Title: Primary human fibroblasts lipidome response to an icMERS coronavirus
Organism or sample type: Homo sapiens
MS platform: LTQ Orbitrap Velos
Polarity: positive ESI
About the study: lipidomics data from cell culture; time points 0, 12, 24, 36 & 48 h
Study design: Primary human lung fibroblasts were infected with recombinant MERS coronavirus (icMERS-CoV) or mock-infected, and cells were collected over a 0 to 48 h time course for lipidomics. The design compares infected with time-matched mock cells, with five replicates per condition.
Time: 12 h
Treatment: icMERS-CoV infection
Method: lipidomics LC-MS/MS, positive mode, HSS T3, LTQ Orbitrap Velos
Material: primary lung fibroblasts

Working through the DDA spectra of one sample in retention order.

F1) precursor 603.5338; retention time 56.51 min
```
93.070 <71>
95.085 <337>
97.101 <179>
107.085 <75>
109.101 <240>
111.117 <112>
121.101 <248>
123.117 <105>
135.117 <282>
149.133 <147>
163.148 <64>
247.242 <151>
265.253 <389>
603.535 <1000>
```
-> C39H71O4+; most likely C39H72O5 as [M+H-H2O]+. No structure assigned. Likely class: Glycerolipids. Confidence 0.96.
Annotated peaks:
m/z 603.535 precursor
m/z 265.253 C18H33O+
m/z 247.242 C18H31+
m/z 163.148 C12H19+
m/z 149.133 C11H17+
m/z 135.117 C10H15+
m/z 123.117 C9H15+
m/z 121.101 C9H13+
m/z 111.117 C8H15+
m/z 109.101 C8H13+
m/z 107.085 C8H11+
m/z 97.101 C7H13+
m/z 95.085 C7H11+
m/z 93.070 C7H9+

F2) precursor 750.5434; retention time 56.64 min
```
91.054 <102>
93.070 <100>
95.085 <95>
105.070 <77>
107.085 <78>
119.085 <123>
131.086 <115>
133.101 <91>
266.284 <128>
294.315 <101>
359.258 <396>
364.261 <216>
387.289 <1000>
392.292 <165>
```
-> The ion is C43H77NO7P+. Likely class: Glycerophospholipids. Confidence 1.00.
Annotated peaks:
m/z 392.292 C20H43NO4P+
m/z 387.289 C25H39O3+
m/z 364.261 C18H39NO4P+
m/z 359.258 C23H35O3+
m/z 294.315 C20H40N+
m/z 266.284 C18H36N+
m/z 133.101 C10H13+
m/z 131.086 C10H11+
m/z 119.085 C9H11+
m/z 107.085 C8H11+
m/z 105.070 C8H9+
m/z 95.085 C7H11+
m/z 93.070 C7H9+
m/z 91.054 C7H7+

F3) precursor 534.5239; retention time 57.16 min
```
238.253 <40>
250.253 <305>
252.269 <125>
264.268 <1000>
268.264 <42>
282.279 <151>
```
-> Fragments are those of a ceramide. Mass fits Cer 35:1;O2, C35H69NO3, as [M+H-H2O]+.
Annotated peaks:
m/z 282.279 C18H36NO+
m/z 268.264 C17H34NO+
m/z 264.268 C18H34N+
m/z 252.269 C17H34N+
m/z 250.253 C17H32N+
m/z 238.253 C16H32N+

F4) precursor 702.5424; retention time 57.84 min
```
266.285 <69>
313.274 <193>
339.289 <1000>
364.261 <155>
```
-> C39H77NO7P+; most likely C39H76NO7P as [M+H]+. No structure assigned. Likely class: Glycerophospholipids. Confidence 0.98.
Annotated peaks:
m/z 364.261 C18H39NO4P+
m/z 339.289 C21H39O3+
m/z 313.274 C19H37O3+
m/z 266.285 C18H36N+

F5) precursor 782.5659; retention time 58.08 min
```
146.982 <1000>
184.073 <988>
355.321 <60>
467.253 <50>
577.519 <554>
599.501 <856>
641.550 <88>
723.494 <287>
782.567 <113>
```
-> The ion is C42H82NNaO8P+. Likely class: Glycerophospholipids. Confidence 0.97.
Annotated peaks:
m/z 782.567 precursor
m/z 723.494 C39H73NaO8P+
m/z 599.501 C37H68NaO4+
m/z 577.519 C37H69O4+
m/z 467.253 C23H41NaO6P+
m/z 355.321 C22H43O3+
m/z 146.982 C2H5NaO4P+

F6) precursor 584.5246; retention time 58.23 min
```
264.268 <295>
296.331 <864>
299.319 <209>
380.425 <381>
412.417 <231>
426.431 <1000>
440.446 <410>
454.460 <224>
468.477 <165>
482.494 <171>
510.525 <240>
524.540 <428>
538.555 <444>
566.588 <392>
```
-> The ion is C35H70NO5+. Likely class: Glycerolipids. Confidence 0.99.
Annotated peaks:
m/z 510.525 C33H68NO2+
m/z 482.494 C31H64NO2+
m/z 468.477 C30H62NO2+
m/z 454.460 C29H60NO2+
m/z 440.446 C28H58NO2+
m/z 426.431 C27H56NO2+
m/z 380.425 C26H54N+
m/z 296.331 C20H42N+
m/z 264.268 C18H34N+

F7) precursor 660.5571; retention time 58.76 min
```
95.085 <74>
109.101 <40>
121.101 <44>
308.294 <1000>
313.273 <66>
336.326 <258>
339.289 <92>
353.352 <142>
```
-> The ion is C41H74NO5+. Likely class: Glycerolipids. Confidence 0.98.
Annotated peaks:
m/z 339.289 C21H39O3+
m/z 336.326 C22H42NO+
m/z 313.273 C19H37O3+
m/z 308.294 C20H38NO+
m/z 121.101 C9H13+
m/z 109.101 C8H13+
m/z 95.085 C7H11+

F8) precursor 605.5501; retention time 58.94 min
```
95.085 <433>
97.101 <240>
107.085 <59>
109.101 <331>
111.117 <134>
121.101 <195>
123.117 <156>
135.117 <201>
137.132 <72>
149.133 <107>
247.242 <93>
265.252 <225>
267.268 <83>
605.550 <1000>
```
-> The ion is C39H73O4+. Likely class: Glycerolipids. Confidence 1.00.
Annotated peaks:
m/z 605.550 precursor
m/z 267.268 C18H35O+
m/z 265.252 C18H33O+
m/z 247.242 C18H31+
m/z 149.133 C11H17+
m/z 137.132 C10H17+
m/z 135.117 C10H15+
m/z 123.117 C9H15+
m/z 121.101 C9H13+
m/z 111.117 C8H15+
m/z 109.101 C8H13+
m/z 107.085 C8H11+
m/z 97.101 C7H13+
m/z 95.085 C7H11+

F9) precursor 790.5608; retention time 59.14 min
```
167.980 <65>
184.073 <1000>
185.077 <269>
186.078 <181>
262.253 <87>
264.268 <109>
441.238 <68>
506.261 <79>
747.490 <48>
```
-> Not annotated.

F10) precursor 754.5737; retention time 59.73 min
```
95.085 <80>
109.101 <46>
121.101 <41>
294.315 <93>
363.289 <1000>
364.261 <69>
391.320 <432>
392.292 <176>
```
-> The ion is C43H81NO7P+. Likely class: Glycerophospholipids. Confidence 1.00.
Annotated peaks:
m/z 392.292 C20H43NO4P+
m/z 391.320 C25H43O3+
m/z 364.261 C18H39NO4P+
m/z 363.289 C23H39O3+
m/z 294.315 C20H40N+
m/z 121.101 C9H13+
m/z 109.101 C8H13+
m/z 95.085 C7H11+

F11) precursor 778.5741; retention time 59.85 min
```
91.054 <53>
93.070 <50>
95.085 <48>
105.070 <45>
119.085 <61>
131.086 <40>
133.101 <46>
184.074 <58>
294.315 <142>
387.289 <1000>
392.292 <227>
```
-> The ion is C45H81NO7P+. Likely class: Glycerophospholipids. Confidence 1.00.
Annotated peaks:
m/z 392.292 C20H43NO4P+
m/z 387.289 C25H39O3+
m/z 294.315 C20H40N+
m/z 184.074 C5H15NO4P+
m/z 133.101 C10H13+
m/z 131.086 C10H11+
m/z 119.085 C9H11+
m/z 105.070 C8H9+
m/z 95.085 C7H11+
m/z 93.070 C7H9+
m/z 91.054 C7H7+

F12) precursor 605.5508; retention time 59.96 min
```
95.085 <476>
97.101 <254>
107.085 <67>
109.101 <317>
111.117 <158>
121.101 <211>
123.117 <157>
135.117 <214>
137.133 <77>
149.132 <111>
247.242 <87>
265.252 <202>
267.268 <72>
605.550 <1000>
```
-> The ion is C39H73O4+. Likely class: Glycerolipids. Confidence 1.00.
Annotated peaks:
m/z 605.550 precursor
m/z 267.268 C18H35O+
m/z 265.252 C18H33O+
m/z 247.242 C18H31+
m/z 149.132 C11H17+
m/z 137.133 C10H17+
m/z 135.117 C10H15+
m/z 123.117 C9H15+
m/z 121.101 C9H13+
m/z 111.117 C8H15+
m/z 109.101 C8H13+
m/z 107.085 C8H11+
m/z 97.101 C7H13+
m/z 95.085 C7H11+

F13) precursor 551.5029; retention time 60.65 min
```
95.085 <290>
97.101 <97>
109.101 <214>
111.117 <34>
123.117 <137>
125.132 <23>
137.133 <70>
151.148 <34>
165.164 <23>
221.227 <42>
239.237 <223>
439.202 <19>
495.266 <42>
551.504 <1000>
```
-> The ion is C35H67O4+. Likely class: Glycerolipids. Confidence 1.00.
Annotated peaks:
m/z 551.504 precursor
m/z 239.237 C16H31O+
m/z 221.227 C16H29+
m/z 165.164 C12H21+
m/z 151.148 C11H19+
m/z 137.133 C10H17+
m/z 125.132 C9H17+
m/z 123.117 C9H15+
m/z 111.117 C8H15+
m/z 109.101 C8H13+
m/z 97.101 C7H13+
m/z 95.085 C7H11+

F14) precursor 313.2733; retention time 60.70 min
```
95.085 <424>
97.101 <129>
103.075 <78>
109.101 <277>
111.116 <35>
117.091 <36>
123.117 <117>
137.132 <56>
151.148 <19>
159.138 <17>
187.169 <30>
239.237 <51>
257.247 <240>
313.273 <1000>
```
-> The ion is C19H37O3+. Likely class: Glycerolipids. Confidence 1.00.
Annotated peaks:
m/z 313.273 precursor
m/z 257.247 C16H33O2+
m/z 239.237 C16H31O+
m/z 187.169 C11H23O2+
m/z 159.138 C9H19O2+
m/z 151.148 C11H19+
m/z 137.132 C10H17+
m/z 123.117 C9H15+
m/z 117.091 C6H13O2+
m/z 111.116 C8H15+
m/z 109.101 C8H13+
m/z 103.075 C5H11O2+
m/z 97.101 C7H13+
m/z 95.085 C7H11+

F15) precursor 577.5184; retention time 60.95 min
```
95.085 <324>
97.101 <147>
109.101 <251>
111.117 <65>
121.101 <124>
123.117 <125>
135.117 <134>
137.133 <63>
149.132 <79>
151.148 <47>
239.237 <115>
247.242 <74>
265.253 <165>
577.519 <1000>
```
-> The ion is C37H69O4+. Likely class: Glycerolipids. Confidence 1.00.
Annotated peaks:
m/z 577.519 precursor
m/z 265.253 C18H33O+
m/z 247.242 C18H31+
m/z 239.237 C16H31O+
m/z 151.148 C11H19+
m/z 149.132 C11H17+
m/z 137.133 C10H17+
m/z 135.117 C10H15+
m/z 123.117 C9H15+
m/z 121.101 C9H13+
m/z 111.117 C8H15+
m/z 109.101 C8H13+
m/z 97.101 C7H13+
m/z 95.085 C7H11+

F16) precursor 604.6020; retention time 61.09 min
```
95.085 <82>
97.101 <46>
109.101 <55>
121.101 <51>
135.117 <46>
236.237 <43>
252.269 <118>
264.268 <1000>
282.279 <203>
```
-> ceramide; Cer 18:1;O2/22:0; C40H79NO3; [M+H-H2O]+.
Annotated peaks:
m/z 282.279 C18H36NO+
m/z 264.268 C18H34N+
m/z 252.269 C17H34N+
m/z 236.237 C16H30N+
m/z 135.117 C10H15+
m/z 121.101 C9H13+
m/z 109.101 C8H13+
m/z 97.101 C7H13+
m/z 95.085 C7H11+

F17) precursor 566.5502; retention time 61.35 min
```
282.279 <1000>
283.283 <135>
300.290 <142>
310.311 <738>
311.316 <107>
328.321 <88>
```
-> C36H72NO3+; most likely C36H71NO3 as [M+H]+. No structure assigned. Likely class: Fatty Acyls. Confidence 0.99.
Possible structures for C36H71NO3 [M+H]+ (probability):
CCCCCCCCCCCCCCCCCC(=O)NCCOC(=O)CCCCCCCCCCCCCCC (in silico) 0.08
CCCCCCCCCCCCCCCCCC(=O)OCCNC(=O)CCCCCCCCCCCCCCC (in silico) 0.06
N-hexadecanoyl-N-(2-hydroxyethyl)octadecanamide, CCCCCCCCCCCCCCCCCC(=O)N(CCO)C(=O)CCCCCCCCCCCCCCC 0.05
none of these 0.81
Annotated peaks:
m/z 328.321 C20H42NO2+
m/z 310.311 C20H40NO+
m/z 300.290 C18H38NO2+
m/z 282.279 C18H36NO+

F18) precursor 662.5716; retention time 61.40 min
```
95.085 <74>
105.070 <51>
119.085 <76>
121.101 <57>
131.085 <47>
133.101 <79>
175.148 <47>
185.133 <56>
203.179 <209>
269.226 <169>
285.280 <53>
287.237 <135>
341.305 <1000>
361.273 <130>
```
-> DG 18:0_20:4, C41H72O5, [M+NH4]+ (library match). Chain lengths come from the fragments; sn-positions and double-bond positions are open. (diacylglycerol).
Annotated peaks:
m/z 361.273 C23H37O3+
m/z 341.305 C21H41O3+
m/z 287.237 C20H31O+
m/z 285.280 C18H37O2+
m/z 269.226 C20H29+
m/z 203.179 C15H23+
m/z 185.133 C14H17+
m/z 175.148 C13H19+
m/z 133.101 C10H13+
m/z 131.085 C10H11+
m/z 121.101 C9H13+
m/z 119.085 C9H11+
m/z 105.070 C8H9+
m/z 95.085 C7H11+

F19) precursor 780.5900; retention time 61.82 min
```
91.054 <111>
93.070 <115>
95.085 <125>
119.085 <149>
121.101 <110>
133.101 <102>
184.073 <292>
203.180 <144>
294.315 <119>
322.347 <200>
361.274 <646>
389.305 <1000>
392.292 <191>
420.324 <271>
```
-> The ion is C45H83NO7P+. Likely class: Glycerophospholipids. Confidence 1.00.
Annotated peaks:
m/z 420.324 C22H47NO4P+
m/z 392.292 C20H43NO4P+
m/z 389.305 C25H41O3+
m/z 361.274 C23H37O3+
m/z 322.347 C22H44N+
m/z 294.315 C20H40N+
m/z 203.180 C15H23+
m/z 184.073 C5H15NO4P+
m/z 133.101 C10H13+
m/z 121.101 C9H13+
m/z 119.085 C9H11+
m/z 95.085 C7H11+
m/z 93.070 C7H9+
m/z 91.054 C7H7+

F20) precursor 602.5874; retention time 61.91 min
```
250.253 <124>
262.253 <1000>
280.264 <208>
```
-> The ion is C40H76NO2+. Likely class: Fatty Acyls. Confidence 1.00.
Annotated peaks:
m/z 280.264 C18H34NO+
m/z 262.253 C18H32N+
m/z 250.253 C17H32N+

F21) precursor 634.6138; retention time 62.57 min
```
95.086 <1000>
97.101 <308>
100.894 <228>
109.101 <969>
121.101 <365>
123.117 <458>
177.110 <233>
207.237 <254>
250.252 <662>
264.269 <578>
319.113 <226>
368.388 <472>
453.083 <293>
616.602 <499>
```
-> C41H80NO3+; most likely C41H79NO3 as [M+H]+. No structure assigned. Likely class: Sphingolipids. Confidence 0.90.
Annotated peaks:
m/z 616.602 C41H78NO2+
m/z 368.388 C24H50NO+
m/z 264.269 C18H34N+
m/z 250.252 C17H32N+
m/z 123.117 C9H15+
m/z 121.101 C9H13+
m/z 109.101 C8H13+
m/z 97.101 C7H13+
m/z 95.086 C7H11+

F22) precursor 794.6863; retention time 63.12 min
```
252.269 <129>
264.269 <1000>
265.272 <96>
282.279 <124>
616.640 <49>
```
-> C48H92NO7+; most likely C48H93NO8 as [M+H-H2O]+. No structure assigned. Likely class: Sphingolipids. Confidence 0.99.
Annotated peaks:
m/z 616.640 C42H82NO+
m/z 282.279 C18H36NO+
m/z 264.269 C18H34N+
m/z 252.269 C17H34N+

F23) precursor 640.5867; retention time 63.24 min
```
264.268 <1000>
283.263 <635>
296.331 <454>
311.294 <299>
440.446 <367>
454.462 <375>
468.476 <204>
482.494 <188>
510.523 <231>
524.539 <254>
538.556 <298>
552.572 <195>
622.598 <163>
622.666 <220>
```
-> The ion is C39H78NO5+. Confidence 0.97.
Annotated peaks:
m/z 552.572 C36H74NO2+
m/z 538.556 C35H72NO2+
m/z 524.539 C34H70NO2+
m/z 510.523 C33H68NO2+
m/z 482.494 C31H64NO2+
m/z 468.476 C30H62NO2+
m/z 454.462 C29H60NO2+
m/z 440.446 C28H58NO2+
m/z 311.294 C20H39O2+
m/z 296.331 C20H42N+
m/z 283.263 C18H35O2+
m/z 264.268 C18H34N+

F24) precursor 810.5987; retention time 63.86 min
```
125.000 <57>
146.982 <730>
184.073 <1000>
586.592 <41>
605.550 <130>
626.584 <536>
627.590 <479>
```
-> C46H85NO8P+; most likely C46H84NO8P as [M+H]+. No structure assigned. Likely class: Glycerophospholipids. Confidence 0.95.
Annotated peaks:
m/z 627.590 C39H79O5+
m/z 605.550 C39H73O4+
m/z 586.592 C40H76NO+
m/z 184.073 C5H15NO4P+
m/z 125.000 C2H6O4P+

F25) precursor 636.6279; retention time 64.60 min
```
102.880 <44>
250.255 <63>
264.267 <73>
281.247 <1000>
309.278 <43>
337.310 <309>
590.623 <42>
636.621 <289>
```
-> The ion is C41H82NO3+. Confidence 0.94.
Annotated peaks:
m/z 590.623 C40H80NO+
m/z 337.310 C22H41O2+
m/z 309.278 C20H37O2+
m/z 281.247 C18H33O2+

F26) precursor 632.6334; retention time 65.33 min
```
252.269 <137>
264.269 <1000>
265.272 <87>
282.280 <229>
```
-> Cer 18:1;O2/24:0, C42H83NO3, [M+H-H2O]+; ceramide by its class-specific fragments.
Annotated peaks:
m/z 282.280 C18H36NO+
m/z 264.269 C18H34N+
m/z 252.269 C17H34N+

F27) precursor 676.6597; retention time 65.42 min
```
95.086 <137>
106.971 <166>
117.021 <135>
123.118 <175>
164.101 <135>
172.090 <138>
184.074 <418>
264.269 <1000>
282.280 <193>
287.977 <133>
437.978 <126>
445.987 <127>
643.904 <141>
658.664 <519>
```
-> Level 3: Cer 18:1;O2/26:1 | C44H85NO3 | [M+H]+.
Annotated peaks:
m/z 264.269 C18H34N+
m/z 95.086 C7H11+

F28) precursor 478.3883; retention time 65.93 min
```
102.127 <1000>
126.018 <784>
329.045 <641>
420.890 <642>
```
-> The ion is C29H52NO4+. Likely class: Steroids and steroid derivatives. Confidence 0.92.
Annotated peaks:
m/z 126.018 C5H4NO3+
m/z 102.127 C6H16N+

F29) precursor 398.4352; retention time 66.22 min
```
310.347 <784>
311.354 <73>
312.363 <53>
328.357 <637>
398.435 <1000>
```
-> The ion is C26H56NO+. Confidence 0.99.
Annotated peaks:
m/z 398.435 precursor
m/z 328.357 C21H46NO+
m/z 312.363 C21H46N+
m/z 310.347 C21H44N+

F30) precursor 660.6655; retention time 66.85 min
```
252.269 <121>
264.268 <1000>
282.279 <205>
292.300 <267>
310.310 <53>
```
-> Head-group and chain ions give ceramide: Cer 18:1;O2/26:0, C44H87NO3, [M+H-H2O]+.
Annotated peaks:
m/z 310.310 C20H40NO+
m/z 292.300 C20H38N+
m/z 282.279 C18H36NO+
m/z 264.268 C18H34N+
m/z 252.269 C17H34N+
